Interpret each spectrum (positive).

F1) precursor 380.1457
strong (>30%): 380.1458 [C17H22N3O7+ precursor] 352.1509 [C16H22N3O6+ (CO lost)]
medium (5-30%): 128.0707 [C6H10NO2+] 208.0607 [C10H10NO4+ (C7H12N2O3 lost)] 100.0758 [C5H10NO+] 162.0552 [C9H8NO2+] 178.0501 [C9H8NO3+] 334.1403 [C16H20N3O5+ (CH2O2 lost)]
weak (<5%): 121.0285 [C7H5O2+] 207.0767 [C10H11N2O3+ (C7H11NO4 lost)] 232.1295 [C9H18N3O4+ (C8H4O3 lost)] 353.1543 190.0501 [C10H8NO3+ (C7H14N2O4 lost)] 175.1080 [C7H15N2O3+] 134.0602 [C8H8NO+] 163.1080 [C6H15N2O3+] 362.1353 [C17H20N3O6+ (H2O lost)] 145.0974 [C6H13N2O2+] 127.0868 [C6H11N2O+] 214.1188 191.1029 130.0864
-> Ion C17H22N3O7+, likely [M+H]+ of C17H21N3O7; structure open. Confidence 0.88. It comes off at 219 s.
Structure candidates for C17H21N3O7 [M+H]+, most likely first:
10% O=CN(O)CCCCC(NC(=O)C1COC(c2ccccc2O)=N1)C(=O)O (in silico)
90% none of these

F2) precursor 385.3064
strong (>30%): 145.0974 [C6H13N2O2+]
medium (5-30%): 100.0759 [C5H10NO+] 171.0767 [C7H11N2O3+] 367.2962 [C21H39N2O3+ (H2O lost)]
weak (<5%): 146.1006 128.0708 223.2060 105.0701 368.2998 349.2860 201.1236 205.1954 385.3068 [C21H41N2O4+ precursor] 117.1024 127.0868 149.1326 111.1170
-> Ion C21H41N2O4+, likely [M+H]+ of C21H40N2O4; structure open. Class: Carboxylic acids and derivatives. Confidence 0.89. It comes off at 432 s.
Structure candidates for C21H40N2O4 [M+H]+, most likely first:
11% CCCCCCCCCCCC(O)C(C)C(=O)NC1CCCCN(O)C1=O (in silico)
89% none of these

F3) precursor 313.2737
strong (>30%): 313.2743 [C19H37O3+ precursor]
medium (5-30%): 109.1014 [C8H13+] 279.2327 [C18H31O2+ (CH6O lost)] 181.0838 123.1171 [C9H15+ (C10H22O3 lost)] 123.0806 [C8H11O+ (C11H26O2 lost)] 169.0863
weak (<5%): 121.1013 [C9H13+ (C10H24O3 lost)] 137.0963 [C9H13O+ (C10H24O2 lost)] 123.0416 109.0650 [C7H9O+] 111.0806 [C7H11O+] 183.0634 239.2373 [C16H31O+ (C3H6O2 lost)] 137.1326 [C10H17+ (C9H20O3 lost)] 149.1327 [C11H17+ (C8H20O3 lost)] 277.2166 295.2269 195.0999 115.0756 [C6H11O2+ (C13H26O lost)] 139.1120 [C9H15O+ (C10H22O2 lost)] 255.1217
-> The ion is C19H37O3+. Confidence 0.92. It comes off at 438 s.

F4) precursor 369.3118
strong (>30%): 129.1024 [C6H13N2O+]
medium (5-30%): 155.0818 [C7H11N2O2+] 351.3012 [C21H39N2O2+ (H2O lost)] 333.2906 [C21H37N2O+ (2 H2O lost)]
weak (<5%): 130.1057 369.3118 [C21H41N2O3+ precursor] 185.1287 352.3047 223.2061 167.1182
-> Ion C21H41N2O3+, likely [M+H]+ of C21H40N2O3; structure open. Class: Carboxylic acids and derivatives. Confidence 0.73. It comes off at 439 s.
Structure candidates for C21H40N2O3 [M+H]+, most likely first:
10% CCCCCCCCCCCC(O)C(C)C(=O)NC1CCCCNC1=O (in silico)
3% CCCCCCCCCCCCC(O)CC(=O)NC1CCCCNC1=O (in silico)
87% none of these

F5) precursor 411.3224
strong (>30%): 145.0974 [C6H13N2O2+]
medium (5-30%): 100.0758 [C5H10NO+] 171.0767 [C7H11N2O3+] 393.3118 [C23H41N2O3+ (H2O lost)]
weak (<5%): 128.0708 146.1005 109.1014 123.0806 394.3158 117.1024 231.2107 201.1233 375.3042 127.0868 151.1485
-> Ion C23H43N2O4+, likely [M+H]+ of C23H42N2O4; structure open. Class: Carboxylic acids and derivatives. Confidence 0.81. It comes off at 443 s.

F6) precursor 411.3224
strong (>30%): 145.0973 [C6H13N2O2+]
medium (5-30%): 100.0758 [C5H10NO+] 171.0766 [C7H11N2O3+] 393.3117 [C23H41N2O3+ (H2O lost)]
weak (<5%): 146.1006 128.0707 109.1013 249.2216 231.2110 123.1169 394.3152 411.3222 [C23H43N2O4+ precursor] 201.1235 221.2266 127.0867 117.1024 375.3016 137.1326 193.1953
-> Ion C23H43N2O4+, likely [M+H]+ of C23H42N2O4; structure open. Class: Carboxylic acids and derivatives. Confidence 0.81. It comes off at 448 s.

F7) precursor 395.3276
strong (>30%): 129.1024 [C6H13N2O+]
medium (5-30%): 155.0818 [C7H11N2O2+] 377.3169 [C23H41N2O2+ (H2O lost)]
weak (<5%): 359.3063 [C23H39N2O+ (2 H2O lost)] 130.1058 185.1287 378.3205 395.3278 [C23H43N2O3+ precursor] 167.1182
-> The ion is C23H43N2O3+. Class: Carboxylic acids and derivatives. Confidence 1.00. It comes off at 450 s.

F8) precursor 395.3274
strong (>30%): 129.1023 [C6H13N2O+]
medium (5-30%): 155.0817 [C7H11N2O2+] 377.3168 [C23H41N2O2+ (H2O lost)]
weak (<5%): 359.3062 [C23H39N2O+ (2 H2O lost)] 130.1056 395.3273 [C23H43N2O3+ precursor] 185.1287 378.3201 167.1181 109.1013 249.2215
-> The ion is C23H43N2O3+. Class: Carboxylic acids and derivatives. Confidence 1.00. It comes off at 455 s.

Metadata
Sample origin: Streptomyces sp.
Instrument: Q Exactive
Extract: methanol
Material: culture extract
Medium: ISP-2 agar
Time: 14 days
Method: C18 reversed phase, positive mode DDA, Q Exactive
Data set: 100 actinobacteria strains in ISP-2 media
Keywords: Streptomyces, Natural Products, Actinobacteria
